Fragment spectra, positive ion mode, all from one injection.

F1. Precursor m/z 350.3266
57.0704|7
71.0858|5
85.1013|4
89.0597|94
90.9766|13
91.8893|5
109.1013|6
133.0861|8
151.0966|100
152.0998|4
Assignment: Likely formula C19H40O4 ([M+NH4]+, ion C19H44NO4+). (p = 0.94). Observed at 6.3 min.
Fragment ions: 151.0966: C6H15O4+ (C13H29N lost); 109.1013: C8H13+; 85.1013: C6H13+; 71.0858: C5H11+; 57.0704: C4H9+
Possible structures for C19H40O4 [M+NH4]+ (probability): 2-[2-(2-tridecoxyethoxy)ethoxy]ethanol, CCCCCCCCCCCCCOCCOCCOCCO, p=0.50; 2-[2-(2-tridecan-2-yloxyethoxy)ethoxy]ethanol, CCCCCCCCCCCC(C)OCCOCCOCCO, p=0.09; none of these, p=0.41

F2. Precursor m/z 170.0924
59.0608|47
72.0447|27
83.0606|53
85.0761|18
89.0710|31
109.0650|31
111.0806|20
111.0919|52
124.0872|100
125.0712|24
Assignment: Likely formula C7H11N3O2 ([M+H]+, ion C7H12N3O2+). (p = 0.78). Observed at 8.0 min.
Fragment ions: 125.0712: C6H9N2O+ (CH3NO lost); 124.0872: C6H10N3+ (CH2O2 lost); 111.0919: C6H11N2+ (CHNO2 lost); 89.0710: C3H9N2O+ (C4H3NO lost); 85.0761: C4H9N2+ (C3H3NO2 lost); 83.0606: C4H7N2+ (C3H5NO2 lost); 72.0447: C3H6NO+ (C4H6N2O lost); 59.0608: C2H7N2+ (C5H5NO2 lost)
Possible structures (probability): 1-Methyl-L-histidine, Cn1cnc(CC(N)C(=O)O)c1 as [M+H]+, p=0.06; 3-methylhistidine, C[n+]1c[nH]cc1CC(N)C(=O)O as [M+H]+, p=0.06; 2-(1H-imidazol-5-ylmethylamino)propanoic acid, CC(NCc1cnc[nH]1)C(=O)O as [M+H]+, p=0.04; none of these, p=0.84

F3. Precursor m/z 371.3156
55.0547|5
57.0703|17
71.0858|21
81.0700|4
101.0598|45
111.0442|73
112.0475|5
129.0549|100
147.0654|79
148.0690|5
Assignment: Putatively Di(2-ethylhexyl) adipate (C22H42O4, [M+H]+): CCCCC(CC)COC(=O)CCCCC(=O)OCC(CC)CCCC A positional isomer or stereoisomer could give the same spectrum. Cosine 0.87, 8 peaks. Observed at 7.5 min.
Fragment ions: 147.0654: C6H11O4+; 129.0549: C6H9O3+; 111.0442: C6H7O2+; 101.0598: C5H9O2+; 71.0858: C5H11+; 57.0703: C4H9+ from *CCCC; 55.0547: C4H7+

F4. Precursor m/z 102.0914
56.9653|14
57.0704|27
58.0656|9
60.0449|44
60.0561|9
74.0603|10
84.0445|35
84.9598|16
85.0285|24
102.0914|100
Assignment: Ion formula C5H12NO+; adduct and structure open. (p = 1.00). Observed at 0.4 min.
Fragment ions: 102.0914: C5H12NO+ (precursor); 74.0603: C3H8NO+ (C2H4 lost); 60.0449: C2H6NO+ (C3H6 lost); 58.0656: C3H8N+ (C2H4O lost); 57.0704: C4H9+ (CH3NO lost)

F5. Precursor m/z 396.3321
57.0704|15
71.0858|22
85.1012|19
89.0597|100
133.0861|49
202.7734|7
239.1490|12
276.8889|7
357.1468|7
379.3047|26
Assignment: Likely formula C20H42O6 ([M+NH4]+, ion C20H46NO6+). (p = 0.94). Observed at 5.4 min.
Fragment ions: 379.3047: C20H43O6+ (NH3 lost); 239.1490: C10H23O6+ (C10H23N lost); 133.0861: C6H13O3+; 89.0597: C4H9O2+; 85.1012: C6H13+; 71.0858: C5H11+; 57.0704: C4H9+
Possible structures for C20H42O6 [M+NH4]+ (probability): 2-[2-[2-[2-(2-decoxyethoxy)ethoxy]ethoxy]ethoxy]ethanol, CCCCCCCCCCOCCOCCOCCOCCOCCO, p=0.52; CCCCC(C)CCCCOCCOCCOCCOCCOCCO, p=0.06; CCCCCCC(C)CCOCCOCCOCCOCCOCCO, p=0.05; CC(C)CCCCCCCOCCOCCOCCOCCOCCO, p=0.04; CCCCCC(C)CCCOCCOCCOCCOCCOCCO, p=0.04; none of these, p=0.29

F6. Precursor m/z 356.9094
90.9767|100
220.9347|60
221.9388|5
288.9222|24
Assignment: No confident match or formula. Observed at 5.4 min.

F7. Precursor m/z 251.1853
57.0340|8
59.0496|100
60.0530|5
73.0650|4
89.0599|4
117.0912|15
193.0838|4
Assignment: Likely formula C12H26O5 ([M+H]+, ion C12H27O5+). (p = 0.95). Observed at 2.7 min.
Fragment ions: 117.0912: C6H13O2+ (C6H14O3 lost); 89.0599: C4H9O2+ (C8H18O3 lost); 73.0650: C4H9O+ (C8H18O4 lost); 59.0496: C3H7O+ (C9H20O4 lost); 57.0340: C3H5O+ (C9H22O4 lost)
Possible structures for C12H26O5 [M+H]+ (probability): Tetrapropylene glycol, CC(O)COC(C)COC(C)COC(C)CO, p=0.18; CC(O)COC(C)COCC(C)OCC(C)O, p=0.10; none of these, p=0.72

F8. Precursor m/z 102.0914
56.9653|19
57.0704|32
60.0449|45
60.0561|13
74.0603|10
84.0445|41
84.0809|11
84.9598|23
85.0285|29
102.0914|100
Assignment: Ion formula C5H12NO+; adduct and structure open. (p = 1.00). Observed at 1.3 min.
Fragment ions: 102.0914: C5H12NO+ (precursor); 84.0809: C5H10N+ (H2O lost); 74.0603: C3H8NO+ (C2H4 lost); 60.0449: C2H6NO+ (C3H6 lost); 57.0704: C4H9+ (CH3NO lost)

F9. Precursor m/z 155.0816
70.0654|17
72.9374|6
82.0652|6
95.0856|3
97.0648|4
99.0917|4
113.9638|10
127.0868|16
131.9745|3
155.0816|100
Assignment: Ion formula C7H11N2O2+; adduct and structure open. (p = 1.00). Observed at 1.8 min.
Fragment ions: 155.0816: C7H11N2O2+ (precursor); 127.0868: C6H11N2O+ (CO lost); 99.0917: C5H11N2+ (C2O2 lost); 97.0648: C6H9O+ (CH2N2O lost); 82.0652: C5H8N+ (C2H3NO2 lost); 70.0654: C4H8N+ (C3H3NO2 lost)
Possible structures for C7H10N2O2 [M+H]+ (probability): Cyclo-prolylglycine, O=C1NCC(=O)N2CCCC12, p=0.25; 3-propylidenepiperazine-2,5-dione, CCC=C1NC(=O)CNC1=O, p=0.08; 3-propan-2-ylidenepiperazine-2,5-dione, CC(C)=C1NC(=O)CNC1=O, p=0.07; none of these, p=0.60

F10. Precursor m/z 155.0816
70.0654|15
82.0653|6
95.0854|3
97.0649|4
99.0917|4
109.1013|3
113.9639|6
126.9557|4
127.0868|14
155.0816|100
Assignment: Ion formula C7H11N2O2+; adduct and structure open. (p = 1.00). Observed at 9.6 min.
Fragment ions: 155.0816: C7H11N2O2+ (precursor); 127.0868: C6H11N2O+ (CO lost); 99.0917: C5H11N2+ (C2O2 lost); 97.0649: C6H9O+ (CH2N2O lost); 82.0653: C5H8N+ (C2H3NO2 lost); 70.0654: C4H8N+ (C3H3NO2 lost)
Possible structures for C7H10N2O2 [M+H]+ (probability): Cyclo-prolylglycine, O=C1NCC(=O)N2CCCC12, p=0.25; 3-propylidenepiperazine-2,5-dione, CCC=C1NC(=O)CNC1=O, p=0.08; 3-propan-2-ylidenepiperazine-2,5-dione, CC(C)=C1NC(=O)CNC1=O, p=0.07; none of these, p=0.60

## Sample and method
Run details: blank or medium control
MassIVE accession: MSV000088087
